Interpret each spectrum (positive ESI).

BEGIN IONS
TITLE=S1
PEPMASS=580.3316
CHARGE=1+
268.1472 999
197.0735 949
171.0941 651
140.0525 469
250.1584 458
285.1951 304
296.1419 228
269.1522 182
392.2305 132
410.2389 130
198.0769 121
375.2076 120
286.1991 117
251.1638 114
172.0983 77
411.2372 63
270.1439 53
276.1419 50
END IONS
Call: Likely formula C32H45N5O3S ([M+H]+, ion C32H46N5O3S+). Class: Carboxylic acids and derivatives. Estimated probability 0.94. Elutes at 5.1 min.
Ranked candidates for C32H45N5O3S [M+H]+: CC(C)c1nc(CN(C)C(=O)NC(C(=O)NC(Cc2ccccc2)CC(O)C(N)Cc2ccccc2)C(C)C)cs1, p=60%; other, p=40%
Peak assignments: 411.2372 = C23H31N4O3+; 410.2389 = C25H34N2OS+•; 375.2076 = C19H29N5OS+•; 285.1951 = C18H25N2O+; 276.1419 = C16H22NOS+; 268.1472 = C13H22N3OS+; 197.0735 = C9H13N2OS+; 171.0941 = C8H15N2S+; 140.0525 = C7H10NS+

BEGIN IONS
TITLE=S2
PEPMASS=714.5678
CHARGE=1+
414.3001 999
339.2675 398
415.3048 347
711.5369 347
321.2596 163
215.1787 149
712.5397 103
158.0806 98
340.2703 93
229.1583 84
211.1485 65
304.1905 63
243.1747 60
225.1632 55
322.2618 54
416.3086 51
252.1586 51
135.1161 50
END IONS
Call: Likely formula C44H75NO6 ([M+H]+, ion C44H76NO6+). Class: Steroids and steroid derivatives. Estimated probability 0.93. Elutes at 10.3 min.
Ranked candidates for C44H75NO6 [M+H]+: CCCCCCCCC=CCCCCCCCC(=O)OC1CCC2(C)C(CCC3C2CC(O)C2(C)C(C(C)CCC(=O)NCC(=O)O)CCC32)C1 (in silico), p=14%; other, p=86%
Peak assignments: 414.3001 = C26H40NO3+; 339.2675 = C24H35O+; 304.1905 = C18H26NO3+; 252.1586 = C14H22NO3+; 243.1747 = C17H23O+; 229.1583 = C16H21O+; 225.1632 = C17H21+; 215.1787 = C16H23+; 211.1485 = C16H19+; 158.0806 = C7H12NO3+; 135.1161 = C10H15+

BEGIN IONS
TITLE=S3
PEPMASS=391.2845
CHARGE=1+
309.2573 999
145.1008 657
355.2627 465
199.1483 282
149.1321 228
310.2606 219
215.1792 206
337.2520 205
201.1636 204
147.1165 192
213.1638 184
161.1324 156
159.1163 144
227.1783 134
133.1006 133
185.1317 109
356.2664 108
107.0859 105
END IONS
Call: [M+H]+ of 12-Ketolithocholic acid (C24H38O4); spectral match. CC(CCC(=O)O)C1CCC2C3CCC4CC(O)CCC4(C)C3CC(=O)C12C. Class: Lipids and lipid-like molecules / Steroids and steroid derivatives. Elutes at 5.7 min.
Peak assignments: 355.2627 = C24H35O2+ (2 H2O lost); 337.2520 = C24H33O+ (3 H2O lost); 309.2573 = C23H33+ (CH6O4 lost); 227.1783 = C17H23+; 215.1792 = C16H23+; 213.1638 = C16H21+; 201.1636 = C15H21+; 199.1483 = C15H19+; 185.1317 = C14H17+; 161.1324 = C12H17+; 159.1163 = C12H15+; 149.1321 = C11H17+; 147.1165 = C11H15+; 145.1008 = C11H13+; 133.1006 = C10H13+; 107.0859 = C8H11+

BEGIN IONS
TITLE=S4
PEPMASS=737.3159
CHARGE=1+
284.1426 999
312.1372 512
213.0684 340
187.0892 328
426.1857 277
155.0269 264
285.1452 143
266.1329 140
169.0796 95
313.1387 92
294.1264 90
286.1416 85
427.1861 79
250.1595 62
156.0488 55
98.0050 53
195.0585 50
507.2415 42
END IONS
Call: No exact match. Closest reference: Ritonavir, CC(C)c1nc(CN(C)C(=O)NC(C(=O)NC(Cc2ccccc2)CC(O)C(Cc2ccccc2)NC(=O)OCc2cncs2)C(C)C)cs1 ([M+H]+ 721.3200), shifted by +15.9949 (+O). Ion C37H49N6O6S2+, neutral C37H48N6O6S2. Probably an extra oxygen (hydroxylated or oxidized form); the site is not known. The link is tentative. Elutes at 5.3 min.
Peak assignments: 213.0684 = C9H13N2O2S+; 187.0892 = C8H15N2OS+; 169.0796 = C8H13N2S+; 98.0050 = C4H4NS+

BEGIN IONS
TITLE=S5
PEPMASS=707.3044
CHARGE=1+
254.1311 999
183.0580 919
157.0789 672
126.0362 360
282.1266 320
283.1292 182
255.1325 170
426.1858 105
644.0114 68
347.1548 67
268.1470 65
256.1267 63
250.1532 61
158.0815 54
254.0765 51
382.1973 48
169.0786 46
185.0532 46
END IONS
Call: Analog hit: Ritonavir | CC(C)c1nc(CN(C)C(=O)NC(C(=O)NC(Cc2ccccc2)CC(O)C(Cc2ccccc2)NC(=O)OCc2cncs2)C(C)C)cs1 | [M+H]+ | delta -14.0157 | -CH2. Ion C36H47N6O5S2+, neutral C36H46N6O5S2. Likely change: one CH2 fewer (demethylated form or lower homolog). The link is tentative. Elutes at 5.8 min.
Peak assignments: 382.1973 = C19H32N3OS2+; 268.1470 = C13H22N3OS+; 254.1311 = C12H20N3OS+; 183.0580 = C8H11N2OS+; 169.0786 = C8H13N2S+; 157.0789 = C7H13N2S+; 126.0362 = C6H8NS+

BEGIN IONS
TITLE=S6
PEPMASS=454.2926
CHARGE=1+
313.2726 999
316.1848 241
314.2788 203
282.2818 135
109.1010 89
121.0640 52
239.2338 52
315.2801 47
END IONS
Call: Level 3: LPE 16:0 | C21H44NO7P | [M+H]+. Elutes at 6.4 min.
Peak assignments: 313.2726 = C19H37O3+; 121.0640 = C8H9O+; 109.1010 = C8H13+

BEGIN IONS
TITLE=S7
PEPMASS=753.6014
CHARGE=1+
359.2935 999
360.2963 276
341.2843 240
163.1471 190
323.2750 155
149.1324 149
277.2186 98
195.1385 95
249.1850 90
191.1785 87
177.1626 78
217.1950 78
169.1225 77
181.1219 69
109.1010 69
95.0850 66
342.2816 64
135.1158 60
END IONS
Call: The ion is C48H81O6+. Class: Steroids and steroid derivatives. Estimated probability 1.00. Elutes at 6.9 min.
Peak assignments: 359.2935 = C24H39O2+; 249.1850 = C16H25O2+; 217.1950 = C16H25+; 195.1385 = C12H19O2+; 191.1785 = C14H23+; 181.1219 = C11H17O2+; 177.1626 = C13H21+; 169.1225 = C10H17O2+; 163.1471 = C12H19+; 149.1324 = C11H17+; 135.1158 = C10H15+; 109.1010 = C8H13+; 95.0850 = C7H11+

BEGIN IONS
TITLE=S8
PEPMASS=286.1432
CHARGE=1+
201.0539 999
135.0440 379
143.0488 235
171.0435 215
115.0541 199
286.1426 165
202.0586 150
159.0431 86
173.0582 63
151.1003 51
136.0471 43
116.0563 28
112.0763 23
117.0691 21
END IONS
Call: C17H19NO3, seen as [M+H]+. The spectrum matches Piperine, O=C(C=CC=Cc1ccc2c(c1)OCO2)N1CCCCC1 (MSI level 2). (Alkaloids and derivatives). Elutes at 5.5 min.
Peak assignments: 286.1426 = C17H20NO3+ precursor; 201.0539 = C12H9O3+ (piece *C(=O)C=CC=Cc1ccc2c(c1)OCO2); 171.0435 = C11H7O2+; 159.0431 = C10H7O2+; 143.0488 = C10H7O+; 135.0440 = C8H7O2+; 117.0691 = C9H9+; 115.0541 = C9H7+; 112.0763 = C6H10NO+ (piece *C(=O)N1CCCCC1)

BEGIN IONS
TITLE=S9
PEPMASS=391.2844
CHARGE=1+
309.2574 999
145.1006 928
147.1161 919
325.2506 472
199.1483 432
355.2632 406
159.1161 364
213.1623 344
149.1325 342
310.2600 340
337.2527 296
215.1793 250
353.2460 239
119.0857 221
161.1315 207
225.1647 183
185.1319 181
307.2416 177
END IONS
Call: Formula C24H38O4, ion [M+H]+. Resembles 12-Ketolithocholic acid (CC(CCC(=O)O)C1CCC2C3CCC4CC(O)CCC4(C)C3CC(=O)C12C) but not peak for peak; possibly an isomer. Class: Steroids and steroid derivatives. Elutes at 5.7 min.
Peak assignments: 355.2632 = C24H35O2+ (2 H2O lost); 337.2527 = C24H33O+ (3 H2O lost); 309.2574 = C23H33+ (CH6O4 lost); 215.1793 = C16H23+; 213.1623 = C16H21+; 199.1483 = C15H19+; 185.1319 = C14H17+; 161.1315 = C12H17+; 159.1161 = C12H15+; 149.1325 = C11H17+; 147.1161 = C11H15+; 145.1006 = C11H13+; 119.0857 = C9H11+

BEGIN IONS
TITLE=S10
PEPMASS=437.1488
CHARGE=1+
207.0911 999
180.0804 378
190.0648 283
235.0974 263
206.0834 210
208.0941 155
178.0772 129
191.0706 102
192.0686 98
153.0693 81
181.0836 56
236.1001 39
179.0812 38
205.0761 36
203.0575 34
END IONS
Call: [M+H]+ of Losartan carboxylic acid (C22H21ClN6O2); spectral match. CCCCc1nc(Cl)c(C(=O)O)n1Cc1ccc(-c2ccccc2-c2nn[nH]n2)cc1. Class: Benzene and substituted derivatives. Elutes at 5.1 min.
Peak assignments: 235.0974 = C14H11N4+ (piece *Cc1ccc(-c2ccccc2-c2nn[nH]n2)cc1); 207.0911 = C14H11N2+; 206.0834 = C14H10N2+•; 205.0761 = C14H9N2+; 203.0575 = C8H12ClN2O2+ (piece *n1c(CCCC)nc(Cl)c1C(=O)O); 190.0648 = C14H8N+; 180.0804 = C13H10N+; 178.0772 = C14H10+•; 153.0693 = C12H9+

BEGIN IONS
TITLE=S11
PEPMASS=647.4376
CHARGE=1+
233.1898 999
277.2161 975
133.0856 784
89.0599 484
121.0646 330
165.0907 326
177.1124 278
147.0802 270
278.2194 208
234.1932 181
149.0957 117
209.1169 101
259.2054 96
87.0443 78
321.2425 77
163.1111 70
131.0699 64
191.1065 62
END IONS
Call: Likely formula C34H62O11 ([M+H]+, ion C34H63O11+). Estimated probability 0.94. Elutes at 6.6 min.
Ranked candidates for C34H62O11 [M+H]+: Oxtoxynol-10, CC(C)(C)CC(C)(C)c1ccc(OCCOCCOCCOCCOCCOCCOCCOCCOCCOCCO)cc1, p=45%; CCCCCCCCc1ccc(OCCOCCOCCOCCOCCOCCOCCOCCOCCOCCO)cc1, p=10%; CC(C)(C)CC(C)(C)c1ccccc1OCCOCCOCCOCCOCCOCCOCCOCCOCCOCCO, p=4%; other, p=41%
Peak assignments: 321.2425 = C20H33O3+; 277.2161 = C18H29O2+; 259.2054 = C18H27O+; 233.1898 = C16H25O+; 209.1169 = C12H17O3+; 191.1065 = C12H15O2+; 177.1124 = C8H17O4+; 165.0907 = C10H13O2+; 163.1111 = C11H15O+; 149.0957 = C10H13O+; 147.0802 = C10H11O+; 133.0856 = C6H13O3+; 131.0699 = C6H11O3+; 121.0646 = C8H9O+; 89.0599 = C4H9O2+; 87.0443 = C4H7O2+

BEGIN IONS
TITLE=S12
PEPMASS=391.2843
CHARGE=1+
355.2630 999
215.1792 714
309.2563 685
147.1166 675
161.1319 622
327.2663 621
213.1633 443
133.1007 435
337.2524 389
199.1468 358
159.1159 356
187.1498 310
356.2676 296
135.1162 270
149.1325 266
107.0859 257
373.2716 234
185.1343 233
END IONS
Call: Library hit: 12-Ketolithocholic acid; C24H38O4; [M+H]+; CC(CCC(=O)O)C1CCC2C3CCC4CC(O)CCC4(C)C3CC(=O)C12C. (Lipids and lipid-like molecules > Steroids and steroid derivatives). Elutes at 5.5 min.
Peak assignments: 355.2630 = C24H35O2+ (2 H2O lost); 337.2524 = C24H33O+ (3 H2O lost); 309.2563 = C23H33+ (CH6O4 lost); 215.1792 = C16H23+; 213.1633 = C16H21+; 199.1468 = C15H19+; 161.1319 = C12H17+; 159.1159 = C12H15+; 149.1325 = C11H17+; 147.1166 = C11H15+; 135.1162 = C10H15+; 133.1007 = C10H13+; 107.0859 = C8H11+

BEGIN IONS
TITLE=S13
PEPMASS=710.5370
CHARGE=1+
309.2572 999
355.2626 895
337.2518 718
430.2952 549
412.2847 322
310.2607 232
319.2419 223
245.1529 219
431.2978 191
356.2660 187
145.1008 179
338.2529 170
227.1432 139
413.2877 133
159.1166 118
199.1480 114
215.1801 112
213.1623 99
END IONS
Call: Likely formula C44H71NO6 ([M+H]+, ion C44H72NO6+). Class: Steroids and steroid derivatives. Estimated probability 0.96. Elutes at 9.5 min.
Ranked candidates for C44H71NO6 [M+H]+: CCCCCC=CCC=CCCCCCCCC(=O)OC1CCC2(C)C(CCC3C2CC(=O)C2(C)C(C(C)CCC(=O)NCC(=O)O)CCC32)C1 (in silico), p=21%; other, p=79%
Peak assignments: 430.2952 = C26H40NO4+; 412.2847 = C26H38NO3+; 355.2626 = C24H35O2+; 337.2518 = C24H33O+; 319.2419 = C24H31+; 309.2572 = C23H33+; 245.1529 = C16H21O2+; 227.1432 = C16H19O+; 199.1480 = C15H19+; 159.1166 = C12H15+; 145.1008 = C11H13+

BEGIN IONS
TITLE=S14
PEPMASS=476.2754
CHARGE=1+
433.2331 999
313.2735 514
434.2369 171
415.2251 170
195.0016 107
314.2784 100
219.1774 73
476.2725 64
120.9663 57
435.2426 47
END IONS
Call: C21H44NO7P, seen as [M+Na]+: LPE 16:0. Elutes at 6.5 min.
Peak assignments: 476.2725 = C21H44NNaO7P+ precursor; 313.2735 = C19H37O3+; 195.0016 = C3H9NaO6P+

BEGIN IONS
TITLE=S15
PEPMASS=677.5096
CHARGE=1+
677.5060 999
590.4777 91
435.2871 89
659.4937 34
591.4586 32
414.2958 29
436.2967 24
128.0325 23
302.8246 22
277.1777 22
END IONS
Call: Likely formula C37H70N2O7 ([M+Na]+, ion C37H70N2NaO7+). Estimated probability 0.93. Elutes at 10.0 min.
Ranked candidates for C37H70N2O7 [M+Na]+: CC(C)CCCCCCCCCCCC(=O)OC(CCCCCCCCCCCC(C)C)CC(=O)NCC(=O)NC(CO)C(=O)O, p=50%; NAGlySer 15:0/17:0, CCCCCCCCCCCCCCC(=O)OC(CCCCCCCC)CCCCCCCC(=O)NCC(=O)NC(CO)C(=O)O, p=11%; CCCC(C)CCCCCCCCCC(CC(=O)NCC(=O)NC(CO)C(=O)O)OC(=O)CCCCCCCCCCCC(C)C, p=4%; other, p=35%
Peak assignments: 677.5060 = C37H70N2NaO7+ precursor; 659.4937 = C37H68N2NaO6+ (H2O lost); 591.4586 = C34H64NaO6+ (C3H6N2O lost); 590.4777 = C36H64NO5+ (CH6NNaO2 lost); 414.2958 = C24H41NNaO3+; 277.1777 = C15H26NaO3+

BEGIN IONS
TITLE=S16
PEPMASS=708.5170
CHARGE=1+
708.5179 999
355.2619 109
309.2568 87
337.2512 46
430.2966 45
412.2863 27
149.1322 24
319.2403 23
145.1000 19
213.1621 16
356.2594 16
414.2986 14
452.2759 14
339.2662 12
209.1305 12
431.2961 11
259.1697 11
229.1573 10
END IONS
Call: Likely formula C42H71NO6 ([M+Na]+, ion C42H71NNaO6+). This ion alone may not settle the call. Estimated probability 0.91. Elutes at 9.9 min.
Peak assignments: 708.5179 = C42H71NNaO6+ precursor; 452.2759 = C26H39NNaO4+; 414.2986 = C26H40NO3+; 355.2619 = C24H35O2+; 337.2512 = C24H33O+; 309.2568 = C23H33+; 259.1697 = C17H23O2+; 229.1573 = C16H21O+; 149.1322 = C11H17+; 145.1000 = C11H13+

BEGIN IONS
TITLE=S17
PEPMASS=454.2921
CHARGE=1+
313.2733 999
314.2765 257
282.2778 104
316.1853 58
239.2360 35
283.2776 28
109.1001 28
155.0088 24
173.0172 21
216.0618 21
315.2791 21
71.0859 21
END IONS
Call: Level 3: LPE 16:0 | C21H44NO7P | [M+H]+. Branching and the place of the chain on the backbone are not determined. Elutes at 6.4 min.
Peak assignments: 313.2733 = C19H37O3+; 282.2778 = C18H36NO+

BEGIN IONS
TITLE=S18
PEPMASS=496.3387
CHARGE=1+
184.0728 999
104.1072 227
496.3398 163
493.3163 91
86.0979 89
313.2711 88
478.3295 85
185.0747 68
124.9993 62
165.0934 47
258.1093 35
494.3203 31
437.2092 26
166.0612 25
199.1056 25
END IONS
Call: lysophosphatidylcholine; LPC 16:0; C24H50NO7P; [M+H]+. Elutes at 6.5 min.
Peak assignments: 496.3398 = C24H51NO7P+ precursor; 478.3295 = C24H49NO6P+ (H2O lost); 184.0728 = C5H15NO4P+; 124.9993 = C2H6O4P+; 104.1072 = C5H14NO+

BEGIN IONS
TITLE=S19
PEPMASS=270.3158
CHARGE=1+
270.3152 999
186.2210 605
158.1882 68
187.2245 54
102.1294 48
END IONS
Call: The ion is C18H40N+. Class: Organonitrogen compounds. Estimated probability 1.00. Elutes at 5.8 min.
Peak assignments: 270.3152 = C18H40N+ precursor; 186.2210 = C12H28N+ (C6H12 lost)

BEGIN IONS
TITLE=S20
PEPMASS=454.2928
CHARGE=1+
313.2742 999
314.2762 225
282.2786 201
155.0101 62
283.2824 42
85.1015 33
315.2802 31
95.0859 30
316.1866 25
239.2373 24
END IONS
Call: LPE 16:0, C21H44NO7P, [M+H]+; lysophosphatidylethanolamine by its class-specific fragments. Elutes at 6.4 min.
Peak assignments: 282.2786 = C18H36NO+; 155.0101 = C3H8O5P+

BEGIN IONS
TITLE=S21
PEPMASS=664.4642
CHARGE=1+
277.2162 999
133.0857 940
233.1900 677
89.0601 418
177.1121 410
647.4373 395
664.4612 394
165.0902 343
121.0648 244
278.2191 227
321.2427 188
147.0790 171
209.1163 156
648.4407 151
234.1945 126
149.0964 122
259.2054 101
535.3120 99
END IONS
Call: Likely formula C34H62O11 ([M+NH4]+, ion C34H66NO11+). Estimated probability 0.95. Elutes at 6.7 min.
Ranked candidates for C34H62O11 [M+NH4]+: Oxtoxynol-10, CC(C)(C)CC(C)(C)c1ccc(OCCOCCOCCOCCOCCOCCOCCOCCOCCOCCO)cc1, p=47%; CCCCCCCCc1ccc(OCCOCCOCCOCCOCCOCCOCCOCCOCCOCCO)cc1, p=9%; CCCCCC(C)(C)c1ccc(OCCOCCOCCOCCOCCOCCOCCOCCOCCOCCO)cc1, p=3%; other, p=41%
Peak assignments: 664.4612 = C34H66NO11+ precursor; 321.2427 = C20H33O3+; 277.2162 = C18H29O2+; 259.2054 = C18H27O+; 233.1900 = C16H25O+; 209.1163 = C12H17O3+; 177.1121 = C8H17O4+; 165.0902 = C10H13O2+; 149.0964 = C10H13O+; 133.0857 = C6H13O3+; 121.0648 = C8H9O+; 89.0601 = C4H9O2+

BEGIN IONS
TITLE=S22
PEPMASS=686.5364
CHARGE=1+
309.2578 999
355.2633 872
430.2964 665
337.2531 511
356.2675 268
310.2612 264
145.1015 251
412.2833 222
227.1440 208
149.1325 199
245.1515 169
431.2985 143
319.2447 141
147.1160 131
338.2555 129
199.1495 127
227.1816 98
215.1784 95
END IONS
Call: Likely formula C42H71NO6 ([M+H]+, ion C42H72NO6+). Class: Steroids and steroid derivatives. Estimated probability 0.97. Elutes at 10.0 min.
Ranked candidates for C42H71NO6 [M+H]+: CCCCCCCCCCCCCCCC(=O)OC1CCC2(C)C(CCC3C2CC(=O)C2(C)C(C(C)CCC(=O)NCC(=O)O)CCC32)C1 (in silico), p=18%; other, p=82%
Peak assignments: 412.2833 = C26H38NO3+; 355.2633 = C24H35O2+; 309.2578 = C23H33+; 215.1784 = C16H23+; 149.1325 = C11H17+; 147.1160 = C11H15+; 145.1015 = C11H13+

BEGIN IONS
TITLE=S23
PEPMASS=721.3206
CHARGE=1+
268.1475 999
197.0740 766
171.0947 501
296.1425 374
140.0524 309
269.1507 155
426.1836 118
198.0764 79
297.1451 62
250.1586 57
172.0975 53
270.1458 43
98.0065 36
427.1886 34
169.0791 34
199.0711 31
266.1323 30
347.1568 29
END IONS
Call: Ritonavir, C37H48N6O5S2, [M+H]+, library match (level 2). SMILES CC(C)c1nc(CN(C)C(=O)NC(C(=O)NC(Cc2ccccc2)CC(O)C(Cc2ccccc2)NC(=O)OCc2cncs2)C(C)C)cs1. Elutes at 6.1 min.
Peak assignments: 268.1475 = C13H22N3OS+ (piece *C(NC(=O)N(C)Cc1csc(C(C)C)n1)C(C)C); 197.0740 = C9H13N2OS+ (piece *C(=O)N(C)Cc1csc(C(C)C)n1); 171.0947 = C8H15N2S+ (piece *N(C)Cc1csc(C(C)C)n1); 169.0791 = C8H13N2S+ (piece *N(C)Cc1csc(C(C)C)n1); 140.0524 = C7H10NS+ (piece *Cc1csc(C(C)C)n1)

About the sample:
Species: Homo sapiens
MS platform: maXis
Preparation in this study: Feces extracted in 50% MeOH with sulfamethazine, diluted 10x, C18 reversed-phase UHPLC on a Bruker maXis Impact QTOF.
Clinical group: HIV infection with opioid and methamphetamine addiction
Material: feces
Extract: 50% methanol
Method: C18 RP-UHPLC, Bruker maXis Impact
Treatment: with buffer
Title: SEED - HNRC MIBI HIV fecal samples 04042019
